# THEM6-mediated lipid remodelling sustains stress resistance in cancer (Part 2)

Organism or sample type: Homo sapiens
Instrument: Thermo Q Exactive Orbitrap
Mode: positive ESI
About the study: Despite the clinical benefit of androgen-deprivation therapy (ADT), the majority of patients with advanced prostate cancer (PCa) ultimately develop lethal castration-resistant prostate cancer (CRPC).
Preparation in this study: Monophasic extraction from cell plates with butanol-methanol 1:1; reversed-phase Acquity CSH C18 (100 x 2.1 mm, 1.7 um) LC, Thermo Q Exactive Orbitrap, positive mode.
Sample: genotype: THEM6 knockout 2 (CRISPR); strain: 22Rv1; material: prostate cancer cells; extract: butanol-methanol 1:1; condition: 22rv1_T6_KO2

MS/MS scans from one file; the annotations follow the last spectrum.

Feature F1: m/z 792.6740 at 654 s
strong (>30%): 262.2533 [C18H32N+]
medium (5-30%): 377.6711 612.6142 622.9034 792.6754 [C48H90NO7+ precursor]
Feature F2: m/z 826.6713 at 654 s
strong (>30%): 184.0736 [C5H15NO4P+]
medium (5-30%): 685.6106 [C45H81O4+]
weak (<5%): 381.4317 423.3809 485.4677 681.0253
Feature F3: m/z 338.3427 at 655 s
strong (>30%): 321.3155 [C22H41O+ (loss of NH3)] 338.3423 [C22H44NO+ precursor]
medium (5-30%): 57.0703 [C4H9+] 69.0701 [C5H9+] 71.0857 [C5H11+] 81.0701 [C6H9+] 83.0857 [C6H11+] 85.1014 [C6H13+] 95.0855 [C7H11+] 97.1014 [C7H13+] 100.0758 [C5H10NO+] 109.1015 [C8H13+] 111.0803 [C7H11O+] 111.1169 [C8H15+] 114.0914 [C6H12NO+] 121.1015 [C9H13+] 123.1172 [C9H15+] 125.1325 [C9H17+] 128.1073 [C7H14NO+] 135.1167 [C10H15+] 139.1122 [C9H15O+] 149.1329 [C11H17+] 163.1486 [C12H19+] 303.3049 [C22H39+ (loss of H2O + NH3)]
weak (<5%): 67.0545 [C5H7+] 86.0603 [C4H8NO+] 97.0649 [C6H9O+] 107.0855 [C8H11+] 125.0965 [C8H13O+] 137.1328 [C10H17+] 142.1230 [C8H16NO+] 156.1385 [C9H18NO+] 177.1645 [C13H21+] 184.1696 [C11H22NO+] 198.1864 [C12H24NO+] 212.2012 [C13H26NO+]
Feature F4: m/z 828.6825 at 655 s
strong (>30%): 184.0735 [C5H15NO4P+]
weak (<5%): 185.0775
Feature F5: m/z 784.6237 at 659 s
strong (>30%): 339.2905 [C21H39O3+]
medium (5-30%): 95.0855 [C7H11+] 119.1511 184.0741 [C5H15NO4P+] 193.8492 272.1266 [C9H23NO6P+] 319.7621 329.9435 388.7543 390.2843 395.3528 [C25H47O3+] 446.3406 [C24H49NO4P+] 546.0839 781.7891
Feature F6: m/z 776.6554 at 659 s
strong (>30%): 184.0734 [C5H15NO4P+]
weak (<5%): 114.0588 114.0665 179.0907 380.2130 460.7008 661.6076 752.2932
Feature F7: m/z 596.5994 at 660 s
strong (>30%): 284.2963 [C18H38NO+] 302.3041 578.5891 [C38H76NO2+ (loss of H2O)] 596.5953 [C38H78NO3+ precursor]
medium (5-30%): 81.9250 128.8315 266.2848 [C18H36N+] 312.3268 [C20H42NO+] 337.9998 344.1516 519.4809 560.5771 [C38H74NO+ (loss of 2 H2O)]
Feature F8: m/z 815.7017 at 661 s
strong (>30%): 184.0734 [C5H15NO4P+]
Feature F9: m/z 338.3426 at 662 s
strong (>30%): 303.3051 [C22H39+ (loss of H2O + NH3)] 321.3157 [C22H41O+ (loss of NH3)] 338.3420 [C22H44NO+ precursor]
medium (5-30%): 57.0702 [C4H9+] 69.0702 [C5H9+] 71.0858 [C5H11+] 81.0700 [C6H9+] 83.0856 [C6H11+] 85.1013 [C6H13+] 95.0855 [C7H11+] 97.1014 [C7H13+] 100.0757 [C5H10NO+] 109.1014 [C8H13+] 111.0806 [C7H11O+] 111.1170 [C8H15+] 114.0914 [C6H12NO+] 123.1167 [C9H15+] 125.0962 [C8H13O+] 128.1072 [C7H14NO+] 135.1171 [C10H15+] 142.1229 [C8H16NO+] 149.1328 [C11H17+] 163.1483 [C12H19+]
weak (<5%): 97.0652 [C6H9O+] 121.1016 [C9H13+] 125.1326 [C9H17+] 137.1329 [C10H17+] 156.1381 [C9H18NO+] 170.1541 [C10H20NO+] 177.1638 [C13H21+] 198.1851 [C12H24NO+] 212.2013 [C13H26NO+] 219.2119 240.2318 [C15H30NO+ (loss of C7H14)] 254.2482 [C16H32NO+ (loss of C6H12)] 268.2639 [C17H34NO+ (loss of C5H10)]
Feature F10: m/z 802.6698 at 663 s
strong (>30%): 184.0735 [C5H15NO4P+]
Feature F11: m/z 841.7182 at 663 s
strong (>30%): 184.0736 [C5H15NO4P+]
Feature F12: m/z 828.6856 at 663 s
strong (>30%): 184.0736 [C5H15NO4P+]
Feature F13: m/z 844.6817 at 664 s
strong (>30%): 184.0735 [C5H15NO4P+]
Feature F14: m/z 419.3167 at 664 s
strong (>30%): 57.0703 [C4H9+] 71.0858 [C5H11+] 85.1014 [C6H13+] 149.0235 [C8H5O3+]
medium (5-30%): 207.0987
weak (<5%): 60.0847 139.1306 167.0344 353.2593 373.1011 396.3939
Feature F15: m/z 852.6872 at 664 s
strong (>30%): 184.0733 [C5H15NO4P+]
medium (5-30%): 115.9667 176.1012 220.9475 442.6581 510.9617
Feature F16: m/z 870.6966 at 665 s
strong (>30%): 184.0737 [C5H15NO4P+]
Feature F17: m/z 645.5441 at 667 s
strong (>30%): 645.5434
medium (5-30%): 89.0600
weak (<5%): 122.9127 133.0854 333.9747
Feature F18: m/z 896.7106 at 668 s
strong (>30%): 184.0736 [C5H15NO4P+]
medium (5-30%): 207.9988

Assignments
F1 (792.6740): Ion formula C48H90NO7+; adduct and structure open. Class: Sphingolipids.
F2 (826.6713): ether phosphatidylcholine; PC O-40:3; C48H92NO7P; [M+H]+.
F3 (338.3427): C22H43NO, seen as [M+H]+: FA 22:1 amide. (fatty acid amide)
F4 (828.6825): Level 3: PC O-40:2 | C48H94NO7P | [M+H]+. Sum composition; the individual chains are not resolved.
F5 (784.6237): Likely formula C45H86NO7P ([M+H]+, ion C45H87NO7P+). Class: Glycerophospholipids.
F6 (776.6554): [M+H]+ of PC O-36:0, C44H90NO7P (rule-based lipid annotation).
F7 (596.5994): Lipid Cer 38:0;O2 (C38H77NO3, [M+H]+), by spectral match. (ceramide)
F8 (815.7017): Lipid: SM 42:1;O2 (C47H95N2O6P, [M+H]+).
F9 (338.3426): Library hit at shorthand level: FA 22:1 amide | C22H43NO | [M+H]+.
F10 (802.6698): ether phosphatidylcholine; PC O-38:1; C46H92NO7P; [M+H]+.
F11 (841.7182): sphingomyelin; SM 44:2;O2; C49H97N2O6P; [M+H]+.
F12 (828.6856): Lipid: PC O-40:2 (C48H94NO7P, [M+H]+).
F13 (844.6817): [M+H]+ of PC 40:1, C48H94NO8P (rule-based lipid annotation).
F14 (419.3167): Formula only (level 4): C26H42O4, [M+H]+.
F15 (852.6872): Level 3: PC O-42:4 | C50H94NO7P | [M+H]+.
F16 (870.6966): PC 42:2, C50H96NO8P, [M+H]+; phosphatidylcholine by its class-specific fragments.
F17 (645.5441): Tentative composition C39H74NaO5+.
F18 (896.7106): [M+H]+ of PC 44:3, C52H98NO8P (rule-based lipid annotation).
